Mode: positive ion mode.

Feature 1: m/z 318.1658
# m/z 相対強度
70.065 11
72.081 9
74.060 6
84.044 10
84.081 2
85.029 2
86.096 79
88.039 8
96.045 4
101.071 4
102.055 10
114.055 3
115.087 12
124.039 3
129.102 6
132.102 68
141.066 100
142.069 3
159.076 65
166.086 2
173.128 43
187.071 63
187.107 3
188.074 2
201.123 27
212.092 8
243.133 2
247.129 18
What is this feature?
Likely formula C13H23N3O6 ([M+H]+, ion C13H24N3O6+). Confidence 1.00. RT = 0.7 min

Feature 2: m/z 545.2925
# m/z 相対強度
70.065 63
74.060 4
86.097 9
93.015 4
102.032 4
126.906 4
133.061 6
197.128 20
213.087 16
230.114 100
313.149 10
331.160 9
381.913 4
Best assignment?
Likely formula C23H40N6O9 ([M+H]+, ion C23H41N6O9+). Confidence 0.99. RT = 0.7 min

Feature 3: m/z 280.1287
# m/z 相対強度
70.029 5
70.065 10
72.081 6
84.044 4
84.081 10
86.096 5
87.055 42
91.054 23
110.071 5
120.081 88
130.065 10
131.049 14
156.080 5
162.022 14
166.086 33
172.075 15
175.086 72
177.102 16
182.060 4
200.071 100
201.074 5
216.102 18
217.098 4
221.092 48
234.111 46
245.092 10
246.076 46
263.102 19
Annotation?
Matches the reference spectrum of asparaginyl-phenylalanine. Formula C13H17N3O4, ion [M+H]+, structure NC(=O)CC(N)C(=O)NC(Cc1ccccc1)C(=O)O. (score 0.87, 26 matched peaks). RT = 0.7 min

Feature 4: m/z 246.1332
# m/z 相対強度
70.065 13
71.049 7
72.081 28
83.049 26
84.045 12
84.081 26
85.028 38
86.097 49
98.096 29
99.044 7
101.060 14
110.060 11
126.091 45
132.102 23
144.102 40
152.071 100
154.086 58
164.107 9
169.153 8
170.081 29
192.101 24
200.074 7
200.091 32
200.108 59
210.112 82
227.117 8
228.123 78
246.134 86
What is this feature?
The ion is C11H20NO5+. Confidence 0.99. RT = 0.8 min

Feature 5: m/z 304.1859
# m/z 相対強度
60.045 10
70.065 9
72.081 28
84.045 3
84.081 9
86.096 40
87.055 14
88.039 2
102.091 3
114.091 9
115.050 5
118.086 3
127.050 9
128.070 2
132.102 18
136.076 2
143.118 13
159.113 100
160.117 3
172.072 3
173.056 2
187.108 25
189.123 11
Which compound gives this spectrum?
Likely formula C13H25N3O5 ([M+H]+, ion C13H26N3O5+). Confidence 0.98. RT = 0.7 min.
Candidates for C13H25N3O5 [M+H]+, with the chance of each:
Ser-Val-Val, CC(C)C(NC(=O)C(NC(=O)C(N)CO)C(C)C)C(=O)O, p=32%
none of these, p=68%

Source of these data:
Organism or sample type: Homo sapiens
Instrument: Q Exactive
Preparation in this study: C18 reversed-phase UHPLC, positive mode, Thermo Q-Exactive; 5 µL injection.
Run details: time: 16:00; method: C18 reversed-phase, positive mode, Q Exactive
Data set: SEED - - part 1 Jan 2018
